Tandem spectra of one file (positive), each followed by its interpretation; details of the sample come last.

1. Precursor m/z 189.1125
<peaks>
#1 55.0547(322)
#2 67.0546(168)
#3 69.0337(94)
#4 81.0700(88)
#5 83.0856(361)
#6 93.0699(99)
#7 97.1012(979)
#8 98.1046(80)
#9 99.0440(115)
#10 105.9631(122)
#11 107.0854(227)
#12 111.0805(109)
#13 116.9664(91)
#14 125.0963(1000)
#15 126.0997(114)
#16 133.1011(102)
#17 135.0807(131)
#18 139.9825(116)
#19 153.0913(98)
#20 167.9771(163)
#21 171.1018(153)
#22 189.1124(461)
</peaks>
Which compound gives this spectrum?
C9H17O4+; most likely C9H16O4 as [M+H]+. No structure assigned. Class: Fatty Acyls. Retention 3.1 min.
Peaks: 189.1124: C9H17O4+ (precursor); 171.1018: C9H15O3+ (loss of H2O); 153.0913: C9H13O2+ (loss of 2 H2O); 135.0807: C9H11O+ (loss of 3 H2O); 125.0963: C8H13O+ (loss of CH2O2 + H2O); 111.0805: C7H11O+ (loss of C2H6O3); 107.0854: C8H11+ (loss of CH6O4); 99.0440: C5H7O2+ (loss of C4H10O2); 97.1012: C7H13+ (loss of C2H4O4); 93.0699: C7H9+ (loss of C2H8O4); 83.0856: C6H11+; 81.0700: C6H9+; 69.0337: C4H5O+; 67.0546: C5H7+; 55.0547: C4H7+
Structure candidates for C9H16O4 [M+H]+, most likely first: Azelaic acid, O=C(O)CCCCCCCC(=O)O: 0.49; 3-ethylheptanedioic acid, CCC(CCCC(=O)O)CC(=O)O: 0.03; 3,4-dimethylheptanedioic acid, CC(CCC(=O)O)C(C)CC(=O)O: 0.03; none of these: 0.45

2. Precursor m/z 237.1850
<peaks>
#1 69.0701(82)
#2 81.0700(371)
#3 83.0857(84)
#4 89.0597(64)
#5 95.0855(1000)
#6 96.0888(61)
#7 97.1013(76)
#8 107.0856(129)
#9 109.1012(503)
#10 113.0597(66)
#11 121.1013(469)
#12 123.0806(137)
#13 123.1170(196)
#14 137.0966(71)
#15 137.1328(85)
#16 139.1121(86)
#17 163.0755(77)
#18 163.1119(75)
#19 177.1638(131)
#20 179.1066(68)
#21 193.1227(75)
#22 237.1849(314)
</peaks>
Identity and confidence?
C15H25O2+; most likely C15H24O2 as [M+H]+. No structure assigned. Retention 3.2 min.
Peaks: 237.1849: C15H25O2+ (precursor); 193.1227: C12H17O2+ (loss of C3H8); 179.1066: C11H15O2+ (loss of C4H10); 177.1638: C13H21+ (loss of C2H4O2); 163.1119: C11H15O+ (loss of C4H10O); 139.1121: C9H15O+ (loss of C6H10O); 137.1328: C10H17+; 137.0966: C9H13O+; 123.1170: C9H15+; 123.0806: C8H11O+; 121.1013: C9H13+; 113.0597: C6H9O2+; 109.1012: C8H13+; 107.0856: C8H11+; 97.1013: C7H13+; 95.0855: C7H11+; 83.0857: C6H11+; 81.0700: C6H9+; 69.0701: C5H9+

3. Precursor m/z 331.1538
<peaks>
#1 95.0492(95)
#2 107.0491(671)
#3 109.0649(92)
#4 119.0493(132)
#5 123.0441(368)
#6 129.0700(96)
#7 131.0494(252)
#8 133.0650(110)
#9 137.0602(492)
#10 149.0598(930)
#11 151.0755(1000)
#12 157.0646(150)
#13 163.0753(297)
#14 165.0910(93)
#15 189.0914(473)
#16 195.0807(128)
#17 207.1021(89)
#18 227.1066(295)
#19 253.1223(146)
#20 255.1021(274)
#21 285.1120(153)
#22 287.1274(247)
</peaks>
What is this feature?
Composition C19H23O5+; not identified further. Retention 3.3 min.
Peaks: 287.1274: C17H19O4+ (loss of C2H4O); 285.1120: C17H17O4+ (loss of C2H6O); 255.1021: C16H15O3+ (loss of C3H8O2); 253.1223: C17H17O2+ (loss of C2H6O3); 227.1066: C15H15O2+; 207.1021: C12H15O3+; 195.0807: C14H11O+; 189.0914: C12H13O2+; 165.0910: C10H13O2+; 163.0753: C10H11O2+; 157.0646: C11H9O+; 151.0755: C9H11O2+; 149.0598: C9H9O2+; 137.0602: C8H9O2+; 133.0650: C9H9O+; 131.0494: C9H7O+; 129.0700: C10H9+; 123.0441: C7H7O2+; 119.0493: C8H7O+; 109.0649: C7H9O+; 107.0491: C7H7O+; 95.0492: C6H7O+

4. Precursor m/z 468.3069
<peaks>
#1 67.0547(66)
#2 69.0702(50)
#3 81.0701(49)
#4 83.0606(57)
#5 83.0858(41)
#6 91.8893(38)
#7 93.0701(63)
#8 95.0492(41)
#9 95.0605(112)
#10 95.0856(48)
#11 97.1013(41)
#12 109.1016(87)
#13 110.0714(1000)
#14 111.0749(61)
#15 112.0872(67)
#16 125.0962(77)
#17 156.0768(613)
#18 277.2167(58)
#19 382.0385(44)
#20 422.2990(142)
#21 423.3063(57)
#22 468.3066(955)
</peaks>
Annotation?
C24H42N3O6+; most likely C24H41N3O6 as [M+H]+. No structure assigned. Retention 3.3 min.
Peaks: 468.3066: C24H42N3O6+ (precursor); 277.2167: C18H29O2+; 156.0768: C6H10N3O2+; 125.0962: C8H13O+; 112.0872: C5H10N3+; 110.0714: C5H8N3+; 109.1016: C8H13+; 97.1013: C7H13+; 95.0856: C7H11+; 95.0605: C5H7N2+; 95.0492: C6H7O+; 93.0701: C7H9+; 83.0858: C6H11+; 83.0606: C4H7N2+; 81.0701: C6H9+; 69.0702: C5H9+; 67.0547: C5H7+

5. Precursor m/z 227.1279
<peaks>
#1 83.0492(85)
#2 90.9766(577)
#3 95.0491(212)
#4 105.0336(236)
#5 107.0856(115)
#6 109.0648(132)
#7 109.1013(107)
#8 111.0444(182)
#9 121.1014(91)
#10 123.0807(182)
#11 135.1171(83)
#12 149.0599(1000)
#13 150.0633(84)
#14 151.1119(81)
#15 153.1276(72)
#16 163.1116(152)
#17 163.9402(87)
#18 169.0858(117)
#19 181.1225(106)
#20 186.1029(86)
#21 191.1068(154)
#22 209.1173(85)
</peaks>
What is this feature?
C12H19O4+; most likely C12H18O4 as [M+H]+. No structure assigned. Retention 3.3 min.
Peaks: 209.1173: C12H17O3+ (loss of H2O); 191.1068: C12H15O2+ (loss of 2 H2O); 181.1225: C11H17O2+ (loss of CH2O2); 169.0858: C9H13O3+ (loss of C3H6O); 163.1116: C11H15O+ (loss of CH2O2 + H2O); 153.1276: C10H17O+ (loss of C2H2O3); 151.1119: C10H15O+ (loss of C2H4O3); 149.0599: C9H9O2+ (loss of C3H10O2); 135.1171: C10H15+ (loss of C2H4O4); 123.0807: C8H11O+; 121.1014: C9H13+; 111.0444: C6H7O2+; 109.1013: C8H13+; 109.0648: C7H9O+; 107.0856: C8H11+; 105.0336: C7H5O+; 95.0491: C6H7O+; 83.0492: C5H7O+
Structure candidates for C12H18O4 [M+H]+, most likely first: Senkyunolide N, CCCCC1OC(=O)C2=C1CCC(O)C2O: 0.14; none of these: 0.86

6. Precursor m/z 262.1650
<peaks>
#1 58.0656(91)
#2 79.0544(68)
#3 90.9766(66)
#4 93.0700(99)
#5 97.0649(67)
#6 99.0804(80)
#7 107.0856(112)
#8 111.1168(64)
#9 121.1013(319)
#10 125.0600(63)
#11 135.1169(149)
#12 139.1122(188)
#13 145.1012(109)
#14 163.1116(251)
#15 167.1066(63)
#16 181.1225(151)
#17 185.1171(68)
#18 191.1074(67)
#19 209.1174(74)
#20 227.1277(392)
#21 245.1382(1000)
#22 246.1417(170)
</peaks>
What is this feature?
Composition C12H24NO5+; not identified further. Retention 3.1 min.
Peaks: 245.1382: C12H21O5+ (loss of NH3); 227.1277: C12H19O4+ (loss of H2O + NH3); 209.1174: C12H17O3+ (loss of 2 H2O + NH3); 191.1074: C12H15O2+ (loss of H9NO3); 185.1171: C10H17O3+ (loss of C2H7NO2); 181.1225: C11H17O2+ (loss of CH7NO3); 167.1066: C10H15O2+ (loss of C2H9NO3); 163.1116: C11H15O+ (loss of CH9NO4); 145.1012: C11H13+; 139.1122: C9H15O+; 135.1169: C10H15+; 125.0600: C7H9O2+; 121.1013: C9H13+; 111.1168: C8H15+; 107.0856: C8H11+; 99.0804: C6H11O+; 97.0649: C6H9O+; 93.0700: C7H9+; 79.0544: C6H7+

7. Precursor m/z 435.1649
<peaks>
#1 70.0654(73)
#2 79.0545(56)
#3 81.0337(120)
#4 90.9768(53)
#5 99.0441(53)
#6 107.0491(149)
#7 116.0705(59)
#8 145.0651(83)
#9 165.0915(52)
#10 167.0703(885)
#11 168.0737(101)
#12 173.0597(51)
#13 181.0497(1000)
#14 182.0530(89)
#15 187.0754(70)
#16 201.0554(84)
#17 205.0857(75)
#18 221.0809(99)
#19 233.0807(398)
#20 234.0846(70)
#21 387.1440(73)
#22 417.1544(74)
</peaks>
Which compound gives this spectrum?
C22H27O9+; most likely C22H26O9 as [M+H]+. No structure assigned. Retention 3.2 min.
Peaks: 417.1544: C22H25O8+ (loss of H2O); 387.1440: C21H23O7+ (loss of CH4O2); 233.0807: C13H13O4+; 221.0809: C12H13O4+; 205.0857: C12H13O3+; 201.0554: C12H9O3+; 187.0754: C12H11O2+; 181.0497: C9H9O4+; 173.0597: C11H9O2+; 167.0703: C9H11O3+; 165.0915: C10H13O2+; 145.0651: C10H9O+; 107.0491: C7H7O+; 99.0441: C5H7O2+; 81.0337: C5H5O+; 79.0545: C6H7+
Structure candidates for C22H26O9 [M+H]+, most likely first: Ciwujiatone, COc1cc(C(=O)C2COC(c3cc(OC)c(O)c(OC)c3)C2CO)cc(OC)c1O: 0.49; none of these: 0.51

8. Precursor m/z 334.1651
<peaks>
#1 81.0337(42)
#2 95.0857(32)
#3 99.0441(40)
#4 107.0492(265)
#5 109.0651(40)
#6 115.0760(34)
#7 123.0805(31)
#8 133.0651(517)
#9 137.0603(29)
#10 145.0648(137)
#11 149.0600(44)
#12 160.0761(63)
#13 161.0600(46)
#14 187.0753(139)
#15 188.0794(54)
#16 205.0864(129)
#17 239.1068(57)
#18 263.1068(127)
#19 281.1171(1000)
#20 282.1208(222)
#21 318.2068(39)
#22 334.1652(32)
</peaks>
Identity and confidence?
C18H24NO5+; most likely C18H20O5 as [M+NH4]+. No structure assigned. Retention 3.1 min.
Peaks: 334.1652: C18H24NO5+ (precursor); 281.1171: C18H17O3+ (loss of 2 H2O + NH3); 263.1068: C18H15O2+ (loss of H9NO3); 239.1068: C16H15O2+ (loss of C2H9NO3); 205.0864: C12H13O3+; 187.0753: C12H11O2+; 161.0600: C10H9O2+; 160.0761: C10H10NO+; 149.0600: C9H9O2+; 145.0648: C10H9O+; 133.0651: C9H9O+; 109.0651: C7H9O+; 107.0492: C7H7O+; 81.0337: C5H5O+

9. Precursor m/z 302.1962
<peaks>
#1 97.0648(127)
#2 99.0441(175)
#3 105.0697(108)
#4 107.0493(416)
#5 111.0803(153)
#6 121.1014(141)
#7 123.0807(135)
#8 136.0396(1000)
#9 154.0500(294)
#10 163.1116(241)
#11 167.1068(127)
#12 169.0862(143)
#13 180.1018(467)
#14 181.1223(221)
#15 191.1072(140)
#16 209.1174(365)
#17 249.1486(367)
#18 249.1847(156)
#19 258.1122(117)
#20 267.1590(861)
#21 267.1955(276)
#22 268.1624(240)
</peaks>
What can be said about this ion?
Composition C15H28NO5+; not identified further. Retention 3.1 min.
Peaks: 267.1590: C15H23O4+ (loss of H2O + NH3); 249.1486: C15H21O3+ (loss of 2 H2O + NH3); 209.1174: C12H17O3+ (loss of C3H11NO2); 191.1072: C12H15O2+; 181.1223: C11H17O2+; 169.0862: C9H13O3+; 167.1068: C10H15O2+; 163.1116: C11H15O+; 154.0500: C7H8NO3+; 123.0807: C8H11O+; 121.1014: C9H13+; 111.0803: C7H11O+; 107.0493: C7H7O+; 105.0697: C8H9+; 99.0441: C5H7O2+; 97.0648: C6H9O+

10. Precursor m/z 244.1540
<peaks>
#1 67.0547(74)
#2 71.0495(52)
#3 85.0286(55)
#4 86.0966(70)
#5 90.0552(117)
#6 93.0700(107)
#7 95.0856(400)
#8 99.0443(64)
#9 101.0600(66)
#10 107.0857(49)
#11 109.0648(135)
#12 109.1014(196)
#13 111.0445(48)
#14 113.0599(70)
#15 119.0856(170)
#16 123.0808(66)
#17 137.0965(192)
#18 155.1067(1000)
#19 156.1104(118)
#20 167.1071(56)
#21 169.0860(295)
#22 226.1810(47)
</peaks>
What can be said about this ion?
Composition C12H22NO4+; not identified further. Retention 3.4 min.
Peaks: 169.0860: C9H13O3+ (loss of C3H9NO); 167.1071: C10H15O2+ (loss of C2H7NO2); 155.1067: C9H15O2+ (loss of C3H7NO2); 137.0965: C9H13O+; 123.0808: C8H11O+; 119.0856: C9H11+; 113.0599: C6H9O2+; 111.0445: C6H7O2+; 109.1014: C8H13+; 109.0648: C7H9O+; 107.0857: C8H11+; 101.0600: C5H9O2+; 99.0443: C5H7O2+; 95.0856: C7H11+; 93.0700: C7H9+; 85.0286: C4H5O2+; 71.0495: C4H7O+; 67.0547: C5H7+

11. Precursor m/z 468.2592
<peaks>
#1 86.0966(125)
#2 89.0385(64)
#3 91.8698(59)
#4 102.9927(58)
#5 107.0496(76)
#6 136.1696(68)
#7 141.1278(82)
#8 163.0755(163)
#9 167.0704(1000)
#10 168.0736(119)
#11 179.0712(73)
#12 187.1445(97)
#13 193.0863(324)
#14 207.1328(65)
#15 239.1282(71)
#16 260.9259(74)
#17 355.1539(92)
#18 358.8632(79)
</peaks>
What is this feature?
C24H38NO8+; most likely C24H34O8 as [M+NH4]+. No structure assigned. Retention 3.0 min.
Peaks: 355.1539: C21H23O5+; 239.1282: C13H19O4+; 193.0863: C11H13O3+; 179.0712: C10H11O3+; 167.0704: C9H11O3+; 163.0755: C10H11O2+; 141.1278: C9H17O+; 107.0496: C7H7O+; 89.0385: C7H5+
Structure candidates for C24H34O8 [M+NH4]+, most likely first: COCC(Cc1cc(OC)c(O)c(OC)c1)C(COC)Cc1cc(OC)c(O)c(OC)c1 (in silico): 0.16; none of these: 0.84

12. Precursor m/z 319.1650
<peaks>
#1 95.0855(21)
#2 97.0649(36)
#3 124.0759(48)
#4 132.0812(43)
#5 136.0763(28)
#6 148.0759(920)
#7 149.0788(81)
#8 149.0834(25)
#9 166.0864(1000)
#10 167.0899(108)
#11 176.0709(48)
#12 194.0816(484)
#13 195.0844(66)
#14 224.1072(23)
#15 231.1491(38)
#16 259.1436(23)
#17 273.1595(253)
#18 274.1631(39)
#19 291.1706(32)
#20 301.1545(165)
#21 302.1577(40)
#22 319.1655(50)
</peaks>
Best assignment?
C17H23N2O4+; most likely C17H22N2O4 as [M+H]+. No structure assigned. Retention 3.2 min.
Peaks: 319.1655: C17H23N2O4+ (precursor); 301.1545: C17H21N2O3+ (loss of H2O); 273.1595: C16H21N2O2+ (loss of CH2O2); 194.0816: C10H12NO3+; 176.0709: C10H10NO2+; 166.0864: C9H12NO2+; 148.0759: C9H10NO+; 132.0812: C9H10N+; 124.0759: C7H10NO+

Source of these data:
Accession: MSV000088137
